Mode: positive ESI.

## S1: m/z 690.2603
# 60-100%
181.050 [C9H9O4+]
# 5-25%
185.081 [C9H13O4+] / 85.029 [C4H5O2+] / 199.060 [C9H11O5+] / 71.049 [C4H7O+] / 129.055 [C6H9O3+] / 343.103 [C15H19O9+] / 325.092 [C15H17O8+]
# 0-5%
164.092 [C6H14NO4+] / 153.055 / 235.060 / 146.081 / 155.070 / 309.097 / 147.065
Which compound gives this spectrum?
Likely formula C30H40O17 ([M+NH4]+, ion C30H44NO17+). Likely class: Tannins. RT = 2.9 min.
Ranked candidates for C30H40O17 [M+NH4]+: COc1cc(OC)c(OC2OC(COC(=O)c3cc(OC)c(OC4OC(C)C(O)C(O)C4O)c(OC)c3)C(O)C(O)C2O)c(OC)c1 (in silico) (0.07) | COc1cc(OC2OC(COC(=O)c3cc(OC)c(OC4OC(C)C(O)C(O)C4O)c(OC)c3)C(O)C(O)C2O)cc(OC)c1OC (in silico) (0.06) | not listed (0.87)

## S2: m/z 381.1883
# 60-100%
381.188 [C18H30NaO7+ precursor]
# 5-25%
307.151 [C15H24NaO5+ (loss of C3H6O2)] / 323.183 [C16H28NaO5+ (loss of C2H2O2)] / 363.178 [C18H28NaO6+ (loss of H2O)] / 123.042 [C5H8NaO2+] / 223.094 [C10H16NaO4+] / 99.044 [C5H7O2+] / 265.142
# 0-5%
265.105 [C12H18NaO5+] / 97.065 [C6H9O+] / 121.065 [C8H9O+] / 125.058 [C5H10NaO2+] / 137.059 [C8H9O2+] / 109.065 [C7H9O+] / 323.148 / 316.938 / 76.901 / 93.070 [C7H9+]
Best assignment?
Likely formula C18H30O7 ([M+Na]+, ion C18H30NaO7+). RT = 3.0 min

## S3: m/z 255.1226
# 60-100%
169.086 [C9H13O3+ (loss of C4H6O2)]
# 25-60%
149.060 [C9H9O2+] / 141.091 [C8H13O2+]
# 5-25%
123.080 [C8H11O+] / 209.154 / 151.075 [C9H11O2+] / 105.034 [C7H5O+] / 95.085 [C7H11+] / 69.034 [C4H5O+]
# 0-5%
81.070 / 237.149 / 121.101 / 191.142 / 151.112 / 157.086 / 71.049
What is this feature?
Likely formula C13H18O5 ([M+H]+, ion C13H19O5+). RT = 3.2 min

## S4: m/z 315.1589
# 60-100%
107.049 [C7H7O+] / 133.065 [C9H9O+]
# 5-25%
315.159 [C19H23O4+ precursor] / 119.086 [C9H11+] / 145.101 [C11H13+] / 283.097 / 107.085 [C8H11+] / 95.085 [C7H11+] / 111.080 [C7H11O+] / 135.079 / 143.085 [C11H11+] / 71.049 [C4H7O+] / 212.078
# 0-5%
121.065 [C8H9O+] / 191.106 [C12H15O2+] / 127.155 / 300.040 / 67.054 [C5H7+]
Best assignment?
Ion formula C19H23O4+; adduct and structure open. RT = 3.4 min

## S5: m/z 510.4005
# 60-100%
89.060 [C4H9O2+]
# 25-60%
133.086 [C6H13O3+] / 73.029 [C3H5O2+] / 71.086 [C5H11+] / 57.070 [C4H9+] / 85.101 [C6H13+]
# 5-25%
283.175 [C12H27O7+] / 103.039 [C4H7O3+] / 177.112 [C8H17O4+] / 87.044 [C4H7O2+] / 59.050 [C3H7O+] / 310.066 / 293.762 / 379.097 / 239.149 [C10H23O6+] / 97.101 [C7H13+] / 170.049 / 223.158
Best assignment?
Likely formula C26H52O8 ([M+NH4]+, ion C26H56NO8+). Likely class: Carboxylic acids and derivatives. RT = 6.4 min.
Ranked candidates for C26H52O8 [M+NH4]+: CCCCCCCCCCCCCOCCOCCOCCOCCOCCOCCOC=O (in silico) (0.05) | CCCCCCCCCCCCCC(=O)OCCOCCOCCOCCOCCOCCO (0.05) | not listed (0.90)

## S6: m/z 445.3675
# 60-100%
445.369 [C29H49O3+ precursor] / 95.085 [C7H11+] / 109.101 [C8H13+] / 81.070 [C6H9+] / 427.357
# 25-60%
121.101 [C9H13+] / 343.336 / 107.086 [C8H11+] / 69.070 [C5H9+] / 147.117 [C11H15+] / 135.117 [C10H15+] / 123.117 [C9H15+] / 57.070 [C4H9+] / 149.133 [C11H17+] / 71.086 [C5H11+] / 105.070 [C8H9+] / 191.107 [C12H15O2+] / 133.101 [C10H13+]
Identity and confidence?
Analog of Cholestan-3-One (CC(C)CCCC(C)C1CCC2C3CCC4CC(=O)CCC4(C)C3CCC12C); mass difference +58.0055, +C2H2O2. (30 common, 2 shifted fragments) Ion C29H49O3+, neutral C29H48O3. The formula is firmer than the structure. RT = 6.9 min

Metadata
Organism: Homo sapiens
Acquired on: Q Exactive
Study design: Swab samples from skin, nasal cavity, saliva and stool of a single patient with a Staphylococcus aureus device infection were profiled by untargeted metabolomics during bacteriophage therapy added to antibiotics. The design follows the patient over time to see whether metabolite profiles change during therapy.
This injection: material: nasal cavity swab; method: C18 reverse phase, positive ESI, Q Exactive; clinical group: Staphylococcus aureus device infection; extract: ethanol-water (1:1); time: day 8; treatment: bacteriophage therapy with antibiotics
Study: Bacteriophage
